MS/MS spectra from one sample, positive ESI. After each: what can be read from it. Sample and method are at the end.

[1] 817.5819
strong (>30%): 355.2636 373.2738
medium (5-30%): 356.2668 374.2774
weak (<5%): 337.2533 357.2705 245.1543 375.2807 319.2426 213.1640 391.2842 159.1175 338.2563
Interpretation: Composition C48H81O10+; not identified further. Class: Steroids and steroid derivatives. RT 5.3 min.
Fragment ions: m/z 337.2533 C24H33O+; m/z 355.2636 C24H35O2+; m/z 373.2738 C24H37O3+

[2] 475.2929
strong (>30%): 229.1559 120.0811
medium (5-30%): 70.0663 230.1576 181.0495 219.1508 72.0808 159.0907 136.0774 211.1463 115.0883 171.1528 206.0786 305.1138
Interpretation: Likely formula C25H38N4O5 ([M+H]+, ion C25H39N4O5+). RT 3.8 min.
Fragment ions: m/z 72.0808 C4H10N+; m/z 120.0811 C8H10N+; m/z 181.0495 C9H9O4+; m/z 229.1559 C11H21N2O3+; m/z 305.1138 C15H17N2O5+
Chance of each structure for C25H38N4O5 [M+H]+: CCC(C)C(NC(=O)C1CCCN1C(=O)C(Cc1ccccc1)NC(=O)C(N)C(C)C)C(=O)O (in silico) 12%; CC(C)CC(NC(=O)C1CCCN1C(=O)C(Cc1ccccc1)NC(=O)C(N)C(C)C)C(=O)O (in silico) 5%; other 83%

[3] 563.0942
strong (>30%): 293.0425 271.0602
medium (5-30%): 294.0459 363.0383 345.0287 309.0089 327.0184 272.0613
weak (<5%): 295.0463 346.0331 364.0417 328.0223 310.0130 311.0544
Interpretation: Composition C30H20NaO10+; not identified further. Class: Isoflavonoids. RT 4.5 min.
Fragment ions: m/z 271.0602 C15H11O5+; m/z 293.0425 C15H10NaO5+

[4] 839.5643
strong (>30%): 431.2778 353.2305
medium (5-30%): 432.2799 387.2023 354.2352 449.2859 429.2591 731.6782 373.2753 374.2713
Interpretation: Composition C48H80NaO10+; not identified further. RT 4.8 min.
Fragment ions: m/z 353.2305 C18H34NaO5+; m/z 373.2753 C24H37O3+; m/z 387.2023 C19H31O8+; m/z 429.2591 C33H33+; m/z 431.2778 C24H40NaO5+; m/z 449.2859 C33H37O+

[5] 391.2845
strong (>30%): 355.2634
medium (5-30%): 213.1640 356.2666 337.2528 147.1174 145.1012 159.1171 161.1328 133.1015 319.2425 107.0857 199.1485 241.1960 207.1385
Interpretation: Composition C24H39O4+; not identified further. Class: Steroids and steroid derivatives. May be an in-source fragment. RT 4.7 min.
Fragment ions: m/z 107.0857 C8H11+; m/z 133.1015 C10H13+; m/z 145.1012 C11H13+; m/z 147.1174 C11H15+; m/z 159.1171 C12H15+; m/z 161.1328 C12H17+; m/z 199.1485 C15H19+; m/z 207.1385 C13H19O2+; m/z 213.1640 C16H21+; m/z 241.1960 C18H25+; m/z 319.2425 C24H31+; m/z 337.2528 C24H33O+; m/z 355.2634 C24H35O2+

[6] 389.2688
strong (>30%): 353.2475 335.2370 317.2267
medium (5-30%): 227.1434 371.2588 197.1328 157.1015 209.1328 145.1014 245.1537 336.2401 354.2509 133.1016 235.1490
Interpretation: Composition C24H37O4+; not identified further. Class: Steroids and steroid derivatives. RT 5.0 min.
Fragment ions: m/z 133.1016 C10H13+; m/z 145.1014 C11H13+; m/z 157.1015 C12H13+; m/z 197.1328 C15H17+; m/z 209.1328 C16H17+; m/z 227.1434 C16H19O+; m/z 245.1537 C16H21O2+; m/z 317.2267 C24H29+; m/z 335.2370 C24H31O+; m/z 353.2475 C24H33O2+; m/z 371.2588 C24H35O3+

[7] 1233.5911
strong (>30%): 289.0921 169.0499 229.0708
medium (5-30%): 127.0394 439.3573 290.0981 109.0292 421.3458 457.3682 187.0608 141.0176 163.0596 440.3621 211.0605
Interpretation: Composition C59H93O27+; not identified further. Class: Organooxygen compounds. RT 4.8 min.
Fragment ions: m/z 109.0292 C6H5O2+; m/z 127.0394 C6H7O3+; m/z 141.0176 C6H5O4+; m/z 163.0596 C6H11O5+; m/z 169.0499 C8H9O4+; m/z 187.0608 C8H11O5+; m/z 211.0605 C10H11O5+; m/z 229.0708 C10H13O6+; m/z 289.0921 C12H17O8+; m/z 421.3458 C30H45O+; m/z 439.3573 C30H47O2+; m/z 457.3682 C30H49O3+

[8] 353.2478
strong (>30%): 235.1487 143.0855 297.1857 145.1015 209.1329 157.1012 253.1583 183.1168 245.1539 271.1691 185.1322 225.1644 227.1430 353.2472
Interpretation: Composition C24H33O2+; not identified further. Class: Steroids and steroid derivatives. RT 5.0 min.
Fragment ions: m/z 143.0855 C11H11+; m/z 145.1015 C11H13+; m/z 157.1012 C12H13+; m/z 183.1168 C14H15+; m/z 185.1322 C14H17+; m/z 209.1329 C16H17+; m/z 225.1644 C17H21+; m/z 227.1430 C16H19O+; m/z 235.1487 C18H19+; m/z 245.1539 C16H21O2+; m/z 253.1583 C18H21O+; m/z 271.1691 C18H23O2+; m/z 297.1857 C20H25O2+; m/z 353.2472 C24H33O2+ precursor

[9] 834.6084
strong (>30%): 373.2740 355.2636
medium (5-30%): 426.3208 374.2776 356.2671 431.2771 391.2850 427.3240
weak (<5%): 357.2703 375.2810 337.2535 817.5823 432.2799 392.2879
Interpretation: Composition C48H84NO10+; not identified further. Class: Steroids and steroid derivatives. RT 5.3 min.
Fragment ions: m/z 355.2636 C24H35O2+; m/z 373.2740 C24H37O3+; m/z 391.2850 C24H39O4+; m/z 426.3208 C24H44NO5+

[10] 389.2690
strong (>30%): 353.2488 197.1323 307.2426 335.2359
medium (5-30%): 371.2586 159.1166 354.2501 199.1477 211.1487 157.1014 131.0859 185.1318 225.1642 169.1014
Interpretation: Composition C24H37O4+; not identified further. Class: Steroids and steroid derivatives. RT 4.5 min.
Fragment ions: m/z 131.0859 C10H11+; m/z 157.1014 C12H13+; m/z 159.1166 C12H15+; m/z 169.1014 C13H13+; m/z 185.1318 C14H17+; m/z 197.1323 C15H17+; m/z 199.1477 C15H19+; m/z 211.1487 C16H19+; m/z 225.1642 C17H21+; m/z 307.2426 C23H31+; m/z 353.2488 C24H33O2+; m/z 371.2586 C24H35O3+

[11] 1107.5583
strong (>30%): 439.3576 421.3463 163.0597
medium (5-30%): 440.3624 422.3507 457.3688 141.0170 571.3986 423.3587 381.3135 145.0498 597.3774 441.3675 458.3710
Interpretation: [M+H]+ of C53H86O24; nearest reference C1C=C2C3CC(C)(C)C(O)C(OC4OCC(O)C(OC5OC(CO)C(O)C(O)C5O)C4O)C3(C)CCC2(C)C2(C)CCC3C(C)(CO)C(OC4OC(C(=O)O)C(O)C(O)C4OC4OC(CO)C(O)C(O)C4O)CCC3(C)C12, or a close isomer. Belongs to Lipids and lipid-like molecules > Prenol lipids. RT 4.1 min.
Fragment ions: m/z 145.0498 C6H9O4+; m/z 163.0597 C6H11O5+; m/z 421.3463 C30H45O+; m/z 439.3576 C30H47O2+; m/z 457.3688 C30H49O3+

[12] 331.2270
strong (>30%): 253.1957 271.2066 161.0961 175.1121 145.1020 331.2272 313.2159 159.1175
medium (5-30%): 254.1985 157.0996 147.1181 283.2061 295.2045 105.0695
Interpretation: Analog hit: 7-hydroxy-1,4a-dimethyl-9-oxo-7-propan-2-yl-2,3,4,4b,5,6,10,10a-octahydrophenanthrene-1-carboxylic acid | CC(C)C1(O)C=C2C(=O)CC3C(C)(C(=O)O)CCCC3(C)C2CC1 | [M+H-H2O]+ | delta +14.0157 | +CH2. (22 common, 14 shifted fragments) Ion formula C21H31O3+. Treat the relationship as a lead only. RT 3.9 min.
Fragment ions: m/z 105.0695 C8H9+; m/z 145.1020 C11H13+; m/z 159.1175 C12H15+; m/z 161.0961 C11H13O+; m/z 175.1121 C12H15O+; m/z 253.1957 C19H25+; m/z 271.2066 C19H27O+; m/z 313.2159 C21H29O2+; m/z 331.2272 C21H31O3+ precursor

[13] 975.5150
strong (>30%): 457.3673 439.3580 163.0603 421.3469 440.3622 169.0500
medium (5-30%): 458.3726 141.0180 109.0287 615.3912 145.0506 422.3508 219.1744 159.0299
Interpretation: Likely formula C48H78O20 ([M+H]+, ion C48H79O20+). RT 5.0 min.
Fragment ions: m/z 109.0287 C6H5O2+; m/z 141.0180 C6H5O4+; m/z 145.0506 C6H9O4+; m/z 159.0299 C6H7O5+; m/z 163.0603 C6H11O5+; m/z 169.0500 C8H9O4+; m/z 219.1744 C15H23O+; m/z 421.3469 C30H45O+; m/z 439.3580 C30H47O2+; m/z 457.3673 C30H49O3+; m/z 615.3912 C36H55O8+

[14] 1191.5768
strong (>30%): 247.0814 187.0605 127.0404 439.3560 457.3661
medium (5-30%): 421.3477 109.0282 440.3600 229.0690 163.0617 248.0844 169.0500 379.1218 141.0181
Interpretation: Likely formula C57H90O26 ([M+H]+, ion C57H91O26+). Class: Organooxygen compounds. RT 4.5 min.
Fragment ions: m/z 109.0282 C6H5O2+; m/z 141.0181 C6H5O4+; m/z 169.0500 C8H9O4+; m/z 187.0605 C8H11O5+; m/z 247.0814 C10H15O7+; m/z 421.3477 C30H45O+; m/z 439.3560 C30H47O2+

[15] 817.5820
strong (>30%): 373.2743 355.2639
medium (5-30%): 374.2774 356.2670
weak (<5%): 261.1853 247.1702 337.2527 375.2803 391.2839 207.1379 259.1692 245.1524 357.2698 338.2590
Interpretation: Composition C48H81O10+; not identified further. Class: Steroids and steroid derivatives. RT 4.8 min.
Fragment ions: m/z 247.1702 C16H23O2+; m/z 261.1853 C17H25O2+; m/z 355.2639 C24H35O2+; m/z 373.2743 C24H37O3+
Chance of each structure for C24H40O5 [2M+H]+: cholic acid, CC(CCC(=O)O)C1CCC2C3C(O)CC4CC(O)CCC4(C)C3CC(O)C12C 30%; other 70%

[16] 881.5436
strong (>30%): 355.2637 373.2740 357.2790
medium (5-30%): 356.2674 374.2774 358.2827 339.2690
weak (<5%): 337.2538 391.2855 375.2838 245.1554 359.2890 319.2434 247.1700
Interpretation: Not annotated. RT 5.3 min.

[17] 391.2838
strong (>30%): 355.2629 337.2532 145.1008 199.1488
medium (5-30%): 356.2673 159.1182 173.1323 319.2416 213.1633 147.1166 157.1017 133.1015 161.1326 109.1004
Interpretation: Level 2: cholic acid | C24H40O5 | [M+H-H2O]+ | CC(CCC(=O)O)C1CCC2C3C(O)CC4CC(O)CCC4(C)C3CC(O)C12C. (Lipids and lipid-like molecules > Steroids and steroid derivatives). RT 4.1 min.
Fragment ions: m/z 109.1004 C8H13+; m/z 133.1015 C10H13+; m/z 145.1008 C11H13+; m/z 147.1166 C11H15+; m/z 157.1017 C12H13+; m/z 161.1326 C12H17+; m/z 173.1323 C13H17+; m/z 199.1488 C15H19+; m/z 213.1633 C16H21+; m/z 319.2416 C24H31+; m/z 337.2532 C24H33O+; m/z 355.2629 C24H35O2+

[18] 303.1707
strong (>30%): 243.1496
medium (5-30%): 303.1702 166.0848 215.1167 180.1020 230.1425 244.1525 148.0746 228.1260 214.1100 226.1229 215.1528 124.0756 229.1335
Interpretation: Composition C17H23N2O3+; not identified further. Class: Tetrapyrroles and derivatives. RT 4.9 min.
Fragment ions: m/z 124.0756 C7H10NO+; m/z 180.1020 C10H14NO2+; m/z 226.1229 C15H16NO+; m/z 229.1335 C14H17N2O+; m/z 230.1425 C14H18N2O+•; m/z 243.1496 C15H19N2O+; m/z 303.1702 C17H23N2O3+ precursor

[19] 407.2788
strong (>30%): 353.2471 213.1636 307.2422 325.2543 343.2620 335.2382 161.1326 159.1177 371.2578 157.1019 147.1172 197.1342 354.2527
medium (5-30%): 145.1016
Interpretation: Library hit: 3-alpha-7-beta-12-keto; C24H38O5; [M+H]+; CC(CCC(=O)O)C1CCC2C3C(O)CC4CC(O)CCC4(C)C3CC(=O)C12C. Belongs to Lipids and lipid-like molecules / Steroids and steroid derivatives. RT 4.3 min.
Fragment ions: m/z 145.1016 C11H13+; m/z 147.1172 C11H15+; m/z 157.1019 C12H13+; m/z 159.1177 C12H15+; m/z 161.1326 C12H17+; m/z 213.1636 C16H21+; m/z 307.2422 C23H31+; m/z 325.2543 C23H33O+; m/z 335.2382 C24H31O+; m/z 353.2471 C24H33O2+; m/z 371.2578 C24H35O3+

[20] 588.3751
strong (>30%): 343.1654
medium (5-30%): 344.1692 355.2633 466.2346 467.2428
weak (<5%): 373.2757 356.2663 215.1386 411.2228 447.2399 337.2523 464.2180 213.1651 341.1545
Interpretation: Likely formula C31H49N5O6 ([M+H]+, ion C31H50N5O6+). RT 4.3 min.
Fragment ions: m/z 343.1654 C19H23N2O4+; m/z 355.2633 C24H35O2+
Chance of each structure for C31H49N5O6 [M+H]+: CCC(C)C(NC(=O)C(N)Cc1ccccc1)C(=O)NC(C(=O)N1CCCC1C(=O)NC(C(=O)O)C(C)C)C(C)CC (in silico) 7%; CC(C)CC(NC(=O)C(N)Cc1ccccc1)C(=O)NC(CC(C)C)C(=O)N1CCCC1C(=O)NC(C(=O)O)C(C)C (in silico) 5%; other 88%

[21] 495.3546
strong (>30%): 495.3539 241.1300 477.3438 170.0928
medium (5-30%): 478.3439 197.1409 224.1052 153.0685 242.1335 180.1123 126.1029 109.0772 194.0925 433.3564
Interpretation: Likely formula C26H46N4O5 ([M+H]+, ion C26H47N4O5+). RT 4.9 min.
Fragment ions: m/z 109.0772 C6H9N2+; m/z 126.1029 C6H12N3+; m/z 170.0928 C7H12N3O2+; m/z 194.0925 C9H12N3O2+; m/z 241.1300 C10H17N4O3+; m/z 477.3438 C26H45N4O4+; m/z 495.3539 C26H47N4O5+ precursor
Chance of each structure for C26H46N4O5 [M+H]+: CCCCCCCCCCCCCC(O)CC(=O)NCCC(=O)NC(Cc1cncn1C)C(=O)O (in silico) 6%; Cn1cncc1CC(NC(=O)CCNC(=O)CCCCCCCCCCCCCCCO)C(=O)O (in silico) 4%; other 90%

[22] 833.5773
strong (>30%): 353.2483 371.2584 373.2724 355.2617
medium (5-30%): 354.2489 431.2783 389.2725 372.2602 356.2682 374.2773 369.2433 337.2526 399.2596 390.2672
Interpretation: No confident match or formula. RT 4.4 min.

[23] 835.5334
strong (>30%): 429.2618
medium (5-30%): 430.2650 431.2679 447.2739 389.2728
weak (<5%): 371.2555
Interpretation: Composition C48H76NaO10+; not identified further. Class: Steroids and steroid derivatives. RT 5.0 min.
Fragment ions: m/z 429.2618 C24H38NaO5+

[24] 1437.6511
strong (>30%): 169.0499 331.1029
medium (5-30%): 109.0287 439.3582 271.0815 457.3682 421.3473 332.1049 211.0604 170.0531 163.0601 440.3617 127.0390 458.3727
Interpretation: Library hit: soyasaponin Ab; C67H104O33; [M+H]+; CC(=O)OCC1OC(OC2C(O)COC(OC3C(O)C(C)(C)CC4C5=CCC6C7(C)CCC(OC8OC(C(=O)O)C(O)C(O)C8OC8OC(CO)C(O)C(O)C8OC8OC(CO)C(O)C(O)C8O)C(C)(CO)C7CCC6(C)C5(C)CCC43C)C2O)C(OC(C)=O)C(OC(C)=O)C1OC(C)=O. Isomers are not excluded. Belongs to Lipids and lipid-like molecules / Prenol lipids. RT 5.0 min.

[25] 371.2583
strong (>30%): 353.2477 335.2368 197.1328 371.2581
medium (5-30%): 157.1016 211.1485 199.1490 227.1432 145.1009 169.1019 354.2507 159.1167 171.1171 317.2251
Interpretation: Composition C24H35O3+; not identified further. Class: Steroids and steroid derivatives. RT 5.0 min.
Fragment ions: m/z 145.1009 C11H13+; m/z 157.1016 C12H13+; m/z 159.1167 C12H15+; m/z 169.1019 C13H13+; m/z 171.1171 C13H15+; m/z 197.1328 C15H17+; m/z 199.1490 C15H19+; m/z 211.1485 C16H19+; m/z 227.1432 C16H19O+; m/z 335.2368 C24H31O+; m/z 353.2477 C24H33O2+; m/z 371.2581 C24H35O3+ precursor

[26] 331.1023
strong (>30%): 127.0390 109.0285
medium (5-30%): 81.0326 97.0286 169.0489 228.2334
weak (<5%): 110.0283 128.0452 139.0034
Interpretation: Composition C14H19O9+; not identified further. Class: Carboxylic acids and derivatives. RT 4.9 min.
Fragment ions: m/z 81.0326 C5H5O+; m/z 97.0286 C5H5O2+; m/z 109.0285 C6H5O2+; m/z 127.0390 C6H7O3+; m/z 169.0489 C8H9O4+
Chance of each structure for C14H20O10 [M+H-H2O]+: CC(=O)OCC1OC(O)C(OC(C)=O)C(OC(C)=O)C1OC(C)=O 18%; other 82%

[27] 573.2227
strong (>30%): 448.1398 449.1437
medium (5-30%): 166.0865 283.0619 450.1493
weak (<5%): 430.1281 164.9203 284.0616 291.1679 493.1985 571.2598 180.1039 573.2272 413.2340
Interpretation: Unassigned. RT 5.1 min.

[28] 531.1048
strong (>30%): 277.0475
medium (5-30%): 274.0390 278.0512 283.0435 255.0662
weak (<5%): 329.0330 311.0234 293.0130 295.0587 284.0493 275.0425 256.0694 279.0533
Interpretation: Composition C30H20NaO8+; not identified further. RT 4.0 min.
Fragment ions: m/z 255.0662 C15H11O4+; m/z 277.0475 C15H10NaO4+

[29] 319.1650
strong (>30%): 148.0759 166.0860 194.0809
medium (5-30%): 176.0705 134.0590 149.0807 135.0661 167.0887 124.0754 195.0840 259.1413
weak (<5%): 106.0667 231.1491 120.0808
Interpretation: Likely formula C17H22N2O4 ([M+H]+, ion C17H23N2O4+). RT 3.9 min.
Fragment ions: m/z 120.0808 C8H10N+; m/z 124.0754 C7H10NO+; m/z 135.0661 C5H11O4+; m/z 148.0759 C9H10NO+; m/z 166.0860 C9H12NO2+; m/z 176.0705 C10H10NO2+; m/z 194.0809 C10H12NO3+; m/z 231.1491 C14H19N2O+

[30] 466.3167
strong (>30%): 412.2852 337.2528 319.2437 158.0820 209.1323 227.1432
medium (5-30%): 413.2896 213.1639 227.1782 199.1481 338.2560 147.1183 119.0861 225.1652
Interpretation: [M+H]+ of C26H43NO6. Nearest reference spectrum glycocholic acid, CC(CCC(=O)NCC(=O)O)C1CCC2C3C(O)CC4CC(O)CCC4(C)C3CC(O)C12C; the fit is partial, so an isomer is as likely. The isomer glycohyocholic acid (CC(CCC(=O)NCC(=O)O)C1CCC2C3C(O)C(O)C4CC(O)CCC4(C)C3CCC12C) fits about as well. Compound class: Steroids and steroid derivatives. RT 4.9 min.
Fragment ions: m/z 119.0861 C9H11+; m/z 158.0820 C7H12NO3+; m/z 199.1481 C15H19+; m/z 209.1323 C16H17+; m/z 213.1639 C16H21+; m/z 227.1432 C16H19O+; m/z 319.2437 C24H31+; m/z 337.2528 C24H33O+; m/z 412.2852 C26H38NO3+

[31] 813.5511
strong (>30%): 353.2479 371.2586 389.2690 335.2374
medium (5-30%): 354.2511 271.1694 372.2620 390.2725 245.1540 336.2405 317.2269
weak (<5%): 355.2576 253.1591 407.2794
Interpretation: Composition C48H77O10+; not identified further. Class: Steroids and steroid derivatives. RT 5.0 min.
Fragment ions: m/z 245.1540 C16H21O2+; m/z 271.1694 C18H23O2+; m/z 317.2269 C24H29+; m/z 335.2374 C24H31O+; m/z 353.2479 C24H33O2+; m/z 371.2586 C24H35O3+; m/z 389.2690 C24H37O4+

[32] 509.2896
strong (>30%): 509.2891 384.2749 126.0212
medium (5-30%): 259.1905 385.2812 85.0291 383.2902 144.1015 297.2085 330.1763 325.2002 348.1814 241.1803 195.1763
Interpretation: Likely formula C23H44N2O8S ([M+H]+, ion C23H45N2O8S+). Class: Fatty Acyls. RT 4.2 min.
Fragment ions: m/z 85.0291 C4H5O2+; m/z 144.1015 C7H14NO2+; m/z 241.1803 C14H25O3+; m/z 259.1905 C14H27O4+; m/z 297.2085 C20H27NO+•; m/z 325.2002 C18H29O5+; m/z 383.2902 C21H39N2O4+; m/z 384.2749 C21H38NO5+; m/z 509.2891 C23H45N2O8S+ precursor
Chance of each structure for C23H44N2O8S [M+H]+: C[N+](C)(C)CC(CC(=O)[O-])OC(=O)CCCCCCCCCCCCC(=O)NCCS(=O)(=O)O (in silico) 22%; other 78%

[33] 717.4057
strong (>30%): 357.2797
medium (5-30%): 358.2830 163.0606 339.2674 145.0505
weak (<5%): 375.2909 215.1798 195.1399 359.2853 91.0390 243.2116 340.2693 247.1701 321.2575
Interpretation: Composition C36H61O14+; not identified further. Class: Steroids and steroid derivatives. RT 5.1 min.
Fragment ions: m/z 145.0505 C6H9O4+; m/z 163.0606 C6H11O5+; m/z 357.2797 C24H37O2+; m/z 375.2909 C24H39O3+

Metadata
Organism: Acinonyx jubatus
Acquired on: maXis
Material: feces
Method: C18 positive ESI maXis
Health: healthy
Treatment: original diet (Special Beef)
Title: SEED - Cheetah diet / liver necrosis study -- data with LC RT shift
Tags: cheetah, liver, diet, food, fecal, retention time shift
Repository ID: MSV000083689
